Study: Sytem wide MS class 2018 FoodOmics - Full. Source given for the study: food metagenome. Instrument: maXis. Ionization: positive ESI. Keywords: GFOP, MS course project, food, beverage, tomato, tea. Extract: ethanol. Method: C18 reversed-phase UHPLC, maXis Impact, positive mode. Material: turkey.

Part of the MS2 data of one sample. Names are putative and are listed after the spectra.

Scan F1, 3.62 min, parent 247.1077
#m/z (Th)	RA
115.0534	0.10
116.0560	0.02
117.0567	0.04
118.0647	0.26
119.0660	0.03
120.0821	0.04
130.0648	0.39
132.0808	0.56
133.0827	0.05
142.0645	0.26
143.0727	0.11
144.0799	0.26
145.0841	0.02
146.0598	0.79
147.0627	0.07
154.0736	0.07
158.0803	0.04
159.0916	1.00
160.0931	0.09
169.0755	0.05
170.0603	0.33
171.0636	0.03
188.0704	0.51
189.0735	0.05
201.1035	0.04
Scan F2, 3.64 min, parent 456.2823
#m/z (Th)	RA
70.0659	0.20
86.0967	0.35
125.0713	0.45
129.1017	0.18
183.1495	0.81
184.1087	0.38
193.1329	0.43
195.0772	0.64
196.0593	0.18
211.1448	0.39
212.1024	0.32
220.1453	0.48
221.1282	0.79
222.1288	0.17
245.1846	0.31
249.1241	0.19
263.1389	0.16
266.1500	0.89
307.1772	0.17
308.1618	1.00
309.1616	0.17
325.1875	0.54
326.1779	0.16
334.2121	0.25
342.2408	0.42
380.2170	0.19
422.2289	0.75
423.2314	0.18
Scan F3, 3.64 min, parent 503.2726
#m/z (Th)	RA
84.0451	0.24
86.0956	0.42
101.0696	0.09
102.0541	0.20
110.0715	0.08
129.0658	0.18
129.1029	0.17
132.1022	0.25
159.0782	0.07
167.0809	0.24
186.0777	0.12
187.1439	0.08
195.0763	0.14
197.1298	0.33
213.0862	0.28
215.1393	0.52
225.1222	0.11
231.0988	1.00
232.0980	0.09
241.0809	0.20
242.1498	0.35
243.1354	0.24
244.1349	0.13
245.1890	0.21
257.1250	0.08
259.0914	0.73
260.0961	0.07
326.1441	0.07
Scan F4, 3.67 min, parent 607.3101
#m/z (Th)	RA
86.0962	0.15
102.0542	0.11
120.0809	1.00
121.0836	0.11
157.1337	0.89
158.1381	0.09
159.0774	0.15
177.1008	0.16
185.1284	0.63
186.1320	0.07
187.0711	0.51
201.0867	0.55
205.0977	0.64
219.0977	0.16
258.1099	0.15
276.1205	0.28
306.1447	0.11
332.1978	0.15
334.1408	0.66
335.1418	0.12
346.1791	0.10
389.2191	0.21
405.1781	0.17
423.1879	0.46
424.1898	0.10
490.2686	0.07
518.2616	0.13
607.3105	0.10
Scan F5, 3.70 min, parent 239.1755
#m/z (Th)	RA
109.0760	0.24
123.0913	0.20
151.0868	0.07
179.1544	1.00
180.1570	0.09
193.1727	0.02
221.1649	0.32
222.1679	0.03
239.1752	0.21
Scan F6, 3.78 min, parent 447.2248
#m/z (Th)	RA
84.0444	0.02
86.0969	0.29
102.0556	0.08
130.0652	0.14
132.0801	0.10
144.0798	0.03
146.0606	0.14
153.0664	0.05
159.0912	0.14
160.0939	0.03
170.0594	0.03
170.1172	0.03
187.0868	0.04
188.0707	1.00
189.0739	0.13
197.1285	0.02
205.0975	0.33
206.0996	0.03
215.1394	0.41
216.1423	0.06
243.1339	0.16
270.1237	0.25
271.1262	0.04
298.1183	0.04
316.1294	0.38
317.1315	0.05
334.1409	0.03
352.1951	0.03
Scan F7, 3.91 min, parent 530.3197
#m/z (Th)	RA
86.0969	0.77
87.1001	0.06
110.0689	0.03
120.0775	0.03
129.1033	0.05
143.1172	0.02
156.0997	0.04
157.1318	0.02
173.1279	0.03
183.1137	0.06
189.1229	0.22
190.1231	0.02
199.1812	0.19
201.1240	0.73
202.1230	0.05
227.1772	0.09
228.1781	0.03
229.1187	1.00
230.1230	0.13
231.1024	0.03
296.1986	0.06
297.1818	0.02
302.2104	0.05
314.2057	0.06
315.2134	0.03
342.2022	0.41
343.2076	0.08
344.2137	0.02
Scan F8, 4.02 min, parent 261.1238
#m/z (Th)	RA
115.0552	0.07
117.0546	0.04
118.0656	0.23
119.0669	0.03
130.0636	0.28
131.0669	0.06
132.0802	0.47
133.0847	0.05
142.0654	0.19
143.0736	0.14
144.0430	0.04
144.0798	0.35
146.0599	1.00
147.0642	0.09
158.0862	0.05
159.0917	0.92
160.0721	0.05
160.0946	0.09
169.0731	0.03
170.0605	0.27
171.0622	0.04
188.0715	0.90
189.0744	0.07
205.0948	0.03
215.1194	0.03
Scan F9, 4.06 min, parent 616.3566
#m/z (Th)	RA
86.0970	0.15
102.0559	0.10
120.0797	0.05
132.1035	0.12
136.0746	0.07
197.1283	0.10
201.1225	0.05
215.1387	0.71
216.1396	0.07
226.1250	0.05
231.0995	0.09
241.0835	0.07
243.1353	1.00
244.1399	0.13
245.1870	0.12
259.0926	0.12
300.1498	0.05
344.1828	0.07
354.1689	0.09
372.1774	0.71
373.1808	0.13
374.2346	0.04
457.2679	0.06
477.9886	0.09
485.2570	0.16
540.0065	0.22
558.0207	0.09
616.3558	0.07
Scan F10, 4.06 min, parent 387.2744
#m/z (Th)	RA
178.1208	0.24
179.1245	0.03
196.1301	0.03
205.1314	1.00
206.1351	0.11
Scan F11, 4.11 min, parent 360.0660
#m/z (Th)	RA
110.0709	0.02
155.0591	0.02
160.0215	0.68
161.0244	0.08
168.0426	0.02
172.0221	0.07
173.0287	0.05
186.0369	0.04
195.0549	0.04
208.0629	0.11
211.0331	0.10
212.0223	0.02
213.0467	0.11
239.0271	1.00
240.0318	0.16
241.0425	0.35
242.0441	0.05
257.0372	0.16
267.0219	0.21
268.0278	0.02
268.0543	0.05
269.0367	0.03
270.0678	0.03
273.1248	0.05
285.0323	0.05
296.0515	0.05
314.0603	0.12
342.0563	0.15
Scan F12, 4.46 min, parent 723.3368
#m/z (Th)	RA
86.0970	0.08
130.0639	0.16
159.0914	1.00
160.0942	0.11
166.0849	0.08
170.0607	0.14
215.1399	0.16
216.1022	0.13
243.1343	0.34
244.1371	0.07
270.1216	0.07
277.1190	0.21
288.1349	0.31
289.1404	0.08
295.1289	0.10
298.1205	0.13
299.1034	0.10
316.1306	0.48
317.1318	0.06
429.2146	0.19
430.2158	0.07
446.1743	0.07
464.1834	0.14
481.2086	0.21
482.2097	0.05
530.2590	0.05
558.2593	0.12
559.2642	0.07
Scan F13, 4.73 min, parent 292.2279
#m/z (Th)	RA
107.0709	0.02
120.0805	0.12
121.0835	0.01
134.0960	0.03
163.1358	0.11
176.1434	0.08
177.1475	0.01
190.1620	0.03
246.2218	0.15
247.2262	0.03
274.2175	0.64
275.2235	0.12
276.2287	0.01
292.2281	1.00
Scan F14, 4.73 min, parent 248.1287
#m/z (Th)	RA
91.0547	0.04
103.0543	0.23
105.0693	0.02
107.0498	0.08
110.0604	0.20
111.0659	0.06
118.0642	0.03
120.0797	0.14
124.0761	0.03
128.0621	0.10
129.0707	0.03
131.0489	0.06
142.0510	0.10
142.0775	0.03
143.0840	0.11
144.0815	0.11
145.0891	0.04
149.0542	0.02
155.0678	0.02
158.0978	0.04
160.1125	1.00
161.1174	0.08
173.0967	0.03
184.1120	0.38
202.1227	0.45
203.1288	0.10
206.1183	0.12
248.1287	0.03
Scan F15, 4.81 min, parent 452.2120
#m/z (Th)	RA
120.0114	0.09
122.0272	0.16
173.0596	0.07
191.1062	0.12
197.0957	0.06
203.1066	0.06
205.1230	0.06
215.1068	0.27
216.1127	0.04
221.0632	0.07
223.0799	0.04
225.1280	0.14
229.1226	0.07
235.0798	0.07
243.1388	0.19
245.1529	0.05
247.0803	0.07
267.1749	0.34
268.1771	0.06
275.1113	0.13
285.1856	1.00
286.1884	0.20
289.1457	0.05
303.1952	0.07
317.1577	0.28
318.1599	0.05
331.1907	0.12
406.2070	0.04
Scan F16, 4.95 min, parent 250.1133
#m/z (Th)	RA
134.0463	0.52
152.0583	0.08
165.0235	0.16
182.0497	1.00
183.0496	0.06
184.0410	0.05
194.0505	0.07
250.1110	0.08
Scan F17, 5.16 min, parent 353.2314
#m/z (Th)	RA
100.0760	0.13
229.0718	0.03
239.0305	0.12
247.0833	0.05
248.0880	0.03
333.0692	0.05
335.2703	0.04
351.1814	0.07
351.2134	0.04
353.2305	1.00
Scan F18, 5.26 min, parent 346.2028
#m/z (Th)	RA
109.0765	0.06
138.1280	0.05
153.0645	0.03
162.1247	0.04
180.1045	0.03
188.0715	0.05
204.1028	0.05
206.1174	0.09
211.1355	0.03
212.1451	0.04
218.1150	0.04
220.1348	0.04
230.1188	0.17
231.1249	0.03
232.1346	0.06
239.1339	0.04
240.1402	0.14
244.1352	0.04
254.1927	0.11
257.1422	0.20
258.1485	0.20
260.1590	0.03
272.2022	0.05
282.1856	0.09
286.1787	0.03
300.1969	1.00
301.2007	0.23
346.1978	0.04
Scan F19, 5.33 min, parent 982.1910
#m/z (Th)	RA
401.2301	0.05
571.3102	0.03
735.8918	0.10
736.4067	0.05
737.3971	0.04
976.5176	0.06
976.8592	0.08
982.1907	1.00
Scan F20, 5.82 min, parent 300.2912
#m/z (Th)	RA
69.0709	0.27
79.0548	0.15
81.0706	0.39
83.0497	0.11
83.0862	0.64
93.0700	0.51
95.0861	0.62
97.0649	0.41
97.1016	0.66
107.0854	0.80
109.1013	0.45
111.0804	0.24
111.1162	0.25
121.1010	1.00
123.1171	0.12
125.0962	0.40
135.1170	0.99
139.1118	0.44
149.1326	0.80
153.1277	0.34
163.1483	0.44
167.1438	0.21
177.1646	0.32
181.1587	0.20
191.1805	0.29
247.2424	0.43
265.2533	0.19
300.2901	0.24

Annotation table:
F1 (247.1077): Level 2: N-Acetyltryptophan | C13H14N2O3 | [M+H]+ | CC(O)=NC(Cc1c[nH]c2ccccc12)C(=O)O. Class: Carboxylic acids and derivatives.
Peaks: m/z 188.0704 C11H10NO2+ from *C(Cc1c[nH]c2ccccc12)C(=O)O | m/z 170.0603 C11H8NO+ loss of C2H7NO2 | m/z 169.0755 C11H9N2+ loss of C2H6O3 | m/z 159.0916 C10H11N2+ tryptophan immonium | m/z 158.0803 C7H12NO3+ loss of C6H3N | m/z 146.0598 C9H8NO+ loss of C4H7NO2 | m/z 144.0799 C10H10N+ loss of C3H5NO3 | m/z 143.0727 C10H9N+• | m/z 142.0645 C10H8N+ loss of C3H7NO3 | m/z 132.0808 C9H10N+ from *Cc1c[nH]c2ccccc12 | m/z 130.0648 C9H8N+ indolylmethyl (quinolinium) | m/z 118.0647 C8H8N+ from *c1c[nH]c2ccccc12 | m/z 115.0534 C9H7+ loss of C4H8N2O3
F2 (456.2823): Likely formula C21H37N5O6 ([M+H]+, ion C21H38N5O6+).
Possible structures for C21H37N5O6 [M+H]+ (probability): CC(C)CC(NC(=O)C(CC(C)C)NC(=O)C1CCCN1C(=O)C(N)CC(N)=O)C(=O)O (in silico), p=6% | CCC(C)C(NC(=O)C(CC(C)C)NC(=O)C1CCCN1C(=O)C(N)CC(N)=O)C(=O)O (in silico), p=4% | CCC(C)C(NC(=O)C1CCCN1C(=O)C(N)CC(N)=O)C(=O)NC(CC(C)C)C(=O)O (in silico), p=3% | not listed, p=87%
Peaks: m/z 380.2170 C19H30N3O5+ loss of C2H8N2O | m/z 334.2121 C18H28N3O3+ loss of C3H10N2O3 | m/z 325.1875 C15H25N4O4+ loss of C6H13NO2 | m/z 307.1772 C15H23N4O3+ loss of C6H15NO3 | m/z 266.1500 C13H20N3O3+ loss of C8H18N2O3 | m/z 263.1389 C14H19N2O3+ loss of C7H19N3O3 | m/z 249.1241 C13H17N2O3+ | m/z 221.1282 C12H17N2O2+ | m/z 212.1024 C9H14N3O3+ | m/z 211.1448 C11H19N2O2+ | m/z 196.0593 C9H10NO4+ | m/z 195.0772 C9H11N2O3+ | m/z 193.1329 C11H17N2O+ | m/z 184.1087 C8H14N3O2+ | m/z 183.1495 C10H19N2O+ | m/z 129.1017 C6H13N2O+ | m/z 125.0713 C6H9N2O+ | m/z 86.0967 C5H12N+ | m/z 70.0659 C4H8N+
F3 (503.2726): Likely formula C22H38N4O9 ([M+H]+, ion C22H39N4O9+).
Peaks: m/z 326.1441 C12H24NO9+ loss of C10H15N3 | m/z 259.0914 C10H15N2O6+ | m/z 257.1250 C10H17N4O4+ | m/z 245.1890 C17H25O+ | m/z 243.1354 C14H17N3O+• | m/z 242.1498 C11H20N3O3+ | m/z 241.0809 C10H13N2O5+ | m/z 232.0980 C13H14NO3+ | m/z 231.0988 C12H13N3O2+• | m/z 225.1222 C11H17N2O3+ | m/z 215.1393 C10H19N2O3+ | m/z 213.0862 C9H13N2O4+ | m/z 195.0763 C9H11N2O3+ | m/z 187.1439 C9H19N2O2+ | m/z 186.0777 C11H10N2O+• | m/z 167.0809 C8H11N2O2+ | m/z 132.1022 C6H14NO2+ | m/z 129.1029 C6H13N2O+ | m/z 129.0658 C5H9N2O2+ | m/z 110.0715 C5H8N3+ | m/z 102.0541 C4H8NO2+ | m/z 86.0956 C5H12N+ | m/z 84.0451 C4H6NO+
F4 (607.3101): Likely formula C28H42N6O9 ([M+H]+, ion C28H43N6O9+). Class: Polypeptides.
Possible structures for C28H42N6O9 [M+H]+ (probability): CC(C)CC(NC(=O)C(C)N)C(=O)NC(Cc1ccccc1)C(=O)NCC(=O)NC(CCC(=O)O)C(=O)NC(C)C(=O)O (in silico), p=11% | CCC(C)C(NC(=O)C(C)N)C(=O)NC(Cc1ccccc1)C(=O)NCC(=O)NC(CCC(=O)O)C(=O)NC(C)C(=O)O (in silico), p=5% | not listed, p=84%
Peaks: m/z 607.3105 C28H43N6O9+ precursor | m/z 518.2616 C25H36N5O7+ loss of C3H7NO2 | m/z 423.1879 C19H27N4O7+ loss of C9H16N2O2 | m/z 389.2191 C20H29N4O4+ | m/z 306.1447 C15H20N3O4+ | m/z 205.0977 C11H13N2O2+ | m/z 201.0867 C8H13N2O4+ | m/z 187.0711 C7H11N2O4+ | m/z 185.1284 C9H17N2O2+ | m/z 177.1008 C8H11N5+• | m/z 157.1337 C8H17N2O+ | m/z 120.0809 C8H10N+ | m/z 102.0542 C4H8NO2+ | m/z 86.0962 C5H12N+
F5 (239.1755): Likely formula C13H22N2O2 ([M+H]+, ion C13H23N2O2+). Confidence 0.84.
Peaks: m/z 239.1752 C13H23N2O2+ precursor | m/z 221.1649 C13H21N2O+ loss of H2O | m/z 179.1544 C11H19N2+ loss of C2H4O2 | m/z 151.0868 C8H11N2O+ loss of C5H12O | m/z 123.0913 C7H11N2+ loss of C6H12O2 | m/z 109.0760 C6H9N2+ loss of C7H14O2
F6 (447.2248): Likely formula C22H30N4O6 ([M+H]+, ion C22H31N4O6+). Class: Polypeptides. Confidence 1.00.
Possible structures for C22H30N4O6 [M+H]+ (probability): CC(C)CC(N)C(=O)NC(CCC(=O)O)C(=O)NC(Cc1c[nH]c2ccccc12)C(=O)O, p=46% | Neogen, CCC(C)C(N)C(=O)NC(CCC(=O)O)C(=O)NC(Cc1c[nH]c2ccccc12)C(=O)O, p=15% | not listed, p=39%
Peaks: m/z 316.1294 C16H18N3O4+ loss of C6H13NO2 | m/z 298.1183 C16H16N3O3+ loss of C6H15NO3 | m/z 270.1237 C15H16N3O2+ loss of C7H15NO4 | m/z 243.1339 C11H19N2O4+ | m/z 215.1394 C10H19N2O3+ | m/z 205.0975 C11H13N2O2+ | m/z 188.0707 C11H10NO2+ | m/z 159.0912 C10H11N2+ | m/z 153.0664 C7H9N2O2+ | m/z 146.0606 C9H8NO+ | m/z 132.0801 C9H10N+ | m/z 130.0652 C9H8N+ | m/z 102.0556 C4H8NO2+ | m/z 86.0969 C5H12N+
F7 (530.3197): Likely formula C24H43N5O8 ([M+H]+, ion C24H44N5O8+). Class: Polypeptides.
Peaks: m/z 342.2022 C16H28N3O5+ loss of C8H16N2O3 | m/z 314.2057 C15H28N3O4+ | m/z 302.2104 C19H28NO2+ | m/z 229.1187 C10H17N2O4+ | m/z 202.1230 C13H16NO+ | m/z 201.1240 C9H17N2O3+ | m/z 199.1812 C11H23N2O+ | m/z 189.1229 C8H17N2O3+ | m/z 183.1137 C9H15N2O2+ | m/z 86.0969 C5H12N+
F8 (261.1238): C14H16N2O3, [M+H]+, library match (level 2). SMILES CCC(=O)NC(Cc1c[nH]c2ccccc12)C(=O)O.
Peaks: m/z 188.0715 C11H10NO2+ from *C(Cc1c[nH]c2ccccc12)C(=O)O | m/z 170.0605 C11H8NO+ loss of C3H9NO2 | m/z 159.0917 C10H11N2+ tryptophan immonium | m/z 146.0599 C9H8NO+ loss of C5H9NO2 | m/z 144.0798 C10H10N+ loss of C4H7NO3 | m/z 143.0736 C10H9N+• | m/z 142.0654 C10H8N+ loss of C4H9NO3 | m/z 132.0802 C9H10N+ from *Cc1c[nH]c2ccccc12 | m/z 118.0656 C8H8N+ from *c1c[nH]c2ccccc12 | m/z 117.0546 C5H9O3+ loss of C9H8N2
F9 (616.3566): Likely formula C28H49N5O10 ([M+H]+, ion C28H50N5O10+).
Peaks: m/z 616.3558 C28H50N5O10+ precursor | m/z 372.1774 C16H26N3O7+ | m/z 259.0926 C10H15N2O6+ | m/z 245.1870 C12H25N2O3+ | m/z 243.1353 C14H17N3O+• | m/z 215.1387 C10H19N2O3+ | m/z 201.1225 C9H17N2O3+ | m/z 197.1283 C10H17N2O2+ | m/z 120.0797 C8H10N+ | m/z 86.0970 C5H12N+
F10 (387.2744): The ion is C20H36N4NaO2+.
Peaks: m/z 205.1314 C10H18N2NaO+ loss of C10H18N2O | m/z 178.1208 C9H17NNaO+
F11 (360.0660): Likely formula C16H13N3O5S ([M+H]+, ion C16H14N3O5S+). Class: Carboxylic acids and derivatives.
Possible structures for C16H13N3O5S [M+H]+ (probability): Indolokine A8, O=C(O)CNC(=O)C1=NC(C(=O)O)=C(c2c[nH]c3ccccc23)SC1, p=49% | not listed, p=51%
Peaks: m/z 314.0603 C15H12N3O3S+ loss of CH2O2 | m/z 285.0323 C14H9N2O3S+ loss of C2H5NO2 | m/z 268.0543 C14H10N3OS+ loss of C2H4O4 | m/z 257.0372 C13H9N2O2S+ loss of C3H5NO3 | m/z 241.0425 C13H9N2OS+ loss of C3H5NO4 | m/z 239.0271 C13H7N2OS+ loss of C3H7NO4 | m/z 213.0467 C12H9N2S+ loss of C4H5NO5 | m/z 211.0331 C12H7N2S+ loss of C4H7NO5 | m/z 208.0629 C13H8N2O+• | m/z 186.0369 C11H8NS+ loss of C5H6N2O5 | m/z 172.0221 C10H6NS+ loss of C6H8N2O5 | m/z 160.0215 C9H6NS+
F12 (723.3368): Likely formula C36H46N6O10 ([M+H]+, ion C36H47N6O10+). Confidence 0.99.
Possible structures for C36H46N6O10 [M+H]+ (probability): CCC(C)C(N)C(=O)NC(CCC(=O)O)C(=O)NC(Cc1c[nH]c2ccccc12)C(=O)NC(CCC(=O)O)C(=O)NC(Cc1ccccc1)C(=O)O, p=45% | CC(C)CC(N)C(=O)NC(CCC(=O)O)C(=O)NC(Cc1c[nH]c2ccccc12)C(=O)NC(CCC(=O)O)C(=O)NC(Cc1ccccc1)C(=O)O (in silico), p=3% | not listed, p=52%
Peaks: m/z 558.2593 C32H36N3O6+ loss of C4H11N3O4 | m/z 530.2590 C26H36N5O7+ loss of C10H11NO3 | m/z 464.1834 C25H26N3O6+ | m/z 446.1743 C18H28N3O10+ | m/z 288.1349 C15H18N3O3+ | m/z 216.1022 C13H14NO2+ | m/z 215.1399 C10H19N2O3+ | m/z 170.0607 C11H8NO+ | m/z 159.0914 C10H11N2+ | m/z 86.0970 C5H12N+
F13 (292.2279): Likely formula C18H29NO2 ([M+H]+, ion C18H30NO2+).
Peaks: m/z 292.2281 C18H30NO2+ precursor | m/z 274.2175 C18H28NO+ loss of H2O | m/z 246.2218 C17H28N+ loss of CH2O2 | m/z 176.1434 C12H18N+ loss of C6H12O2 | m/z 163.1358 C11H17N+• | m/z 134.0960 C9H12N+ loss of C9H18O2 | m/z 120.0805 C8H10N+ loss of C10H20O2
F14 (248.1287): Likely formula C14H17NO3 ([M+H]+, ion C14H18NO3+). Class: Carboxylic acids and derivatives. Confidence 0.96.
Possible structures for C14H17NO3 [M+H]+ (probability): 2-(4-oxopent-2-en-2-ylamino)-3-phenylpropanoic acid, CC(=O)C=C(C)NC(Cc1ccccc1)C(=O)O, p=45% | not listed, p=55%
Peaks: m/z 248.1287 C14H18NO3+ precursor | m/z 206.1183 C12H16NO2+ loss of C2H2O | m/z 202.1227 C13H16NO+ loss of CH2O2 | m/z 184.1120 C13H14N+ loss of CH2O2 + H2O | m/z 160.1125 C11H14N+ loss of C3H4O3 | m/z 144.0815 C10H10N+ loss of C4H8O3 | m/z 131.0489 C9H7O+ loss of C5H11NO2 | m/z 128.0621 C10H8+• | m/z 120.0797 C8H10N+ loss of C6H8O3 | m/z 110.0604 C6H8NO+ loss of C8H10O2 | m/z 107.0498 C7H7O+ loss of C7H11NO2 | m/z 103.0543 C8H7+ loss of C6H11NO3
F15 (452.2120): Likely formula C23H33NO6S ([M+H]+, ion C23H34NO6S+). Class: Prenol lipids. Confidence 0.92.
Peaks: m/z 331.1907 C20H27O4+ loss of C3H7NO2S | m/z 317.1577 C19H25O2S+ loss of C4H9NO4 | m/z 303.1952 C19H27O3+ loss of C4H7NO3S | m/z 289.1457 C14H25O4S+ loss of C9H9NO2 | m/z 285.1856 C19H25O2+ loss of C4H9NO4S | m/z 275.1113 C16H19O2S+ loss of C7H15NO4 | m/z 267.1749 C19H23O+ loss of C4H11NO5S | m/z 245.1529 C16H21O2+ | m/z 243.1388 C16H19O2+ | m/z 235.0798 C13H15O2S+ | m/z 229.1226 C15H17O2+ | m/z 225.1280 C16H17O+ | m/z 221.0632 C12H13O2S+ | m/z 215.1068 C14H15O2+ | m/z 205.1230 C13H17O2+ | m/z 203.1066 C13H15O2+ | m/z 197.0957 C14H13O+ | m/z 191.1062 C12H15O2+ | m/z 173.0596 C11H9O2+ | m/z 122.0272 C3H8NO2S+ | m/z 120.0114 C3H6NO2S+
F16 (250.1133): Likely formula C11H15N5S ([M+H]+, ion C11H16N5S+). Class: Imidazopyrimidines. Confidence 0.98.
Possible structures for C11H15N5S [M+H]+ (probability): N-(3-methylbut-2-enyl)-2-methylsulfanyl-7H-purin-6-amine, CSc1nc(NCC=C(C)C)c2[nH]cnc2n1, p=34% | not listed, p=66%
Peaks: m/z 250.1110 C11H16N5S+ precursor | m/z 194.0505 C7H8N5S+ loss of C4H8 | m/z 182.0497 C6H8N5S+ loss of C5H8 | m/z 165.0235 C6H5N4S+ loss of C5H11N | m/z 134.0463 C5H4N5+ loss of C6H12S
F17 (353.2314): Unknown.
F18 (346.2028): The ion is C20H28NO4+. Confidence 1.00.
Peaks: m/z 346.1978 C20H28NO4+ precursor | m/z 300.1969 C19H26NO2+ loss of CH2O2 | m/z 282.1856 C19H24NO+ loss of CH2O2 + H2O | m/z 272.2022 C18H26NO+ loss of C2H2O3 | m/z 258.1485 C16H20NO2+ loss of C4H8O2 | m/z 257.1422 C16H19NO2+• | m/z 206.1174 C12H16NO2+ loss of C8H12O2 | m/z 204.1028 C12H14NO2+ loss of C8H14O2 | m/z 188.0715 C11H10NO2+ loss of C9H18O2 | m/z 138.1280 C9H16N+
F19 (982.1910): No annotation.
F20 (300.2912): The ion is C18H38NO2+.
Peaks: m/z 300.2901 C18H38NO2+ precursor | m/z 265.2533 C18H33O+ loss of H2O + NH3 | m/z 247.2424 C18H31+ loss of 2 H2O + NH3 | m/z 163.1483 C12H19+ loss of C6H19NO2 | m/z 153.1277 C10H17O+ loss of C8H21NO | m/z 149.1326 C11H17+ loss of C7H21NO2 | m/z 139.1118 C9H15O+ loss of C9H23NO | m/z 135.1170 C10H15+ loss of C8H23NO2 | m/z 125.0962 C8H13O+ loss of C10H25NO | m/z 123.1171 C9H15+ loss of C9H23NO2 | m/z 121.1010 C9H13+ loss of C9H25NO2 | m/z 111.1162 C8H15+ loss of C10H23NO2 | m/z 111.0804 C7H11O+ loss of C11H27NO | m/z 109.1013 C8H13+ loss of C10H25NO2 | m/z 107.0854 C8H11+ loss of C10H27NO2 | m/z 97.1016 C7H13+ | m/z 97.0649 C6H9O+ | m/z 95.0861 C7H11+ | m/z 93.0700 C7H9+ | m/z 83.0862 C6H11+ | m/z 83.0497 C5H7O+ | m/z 81.0706 C6H9+ | m/z 79.0548 C6H7+
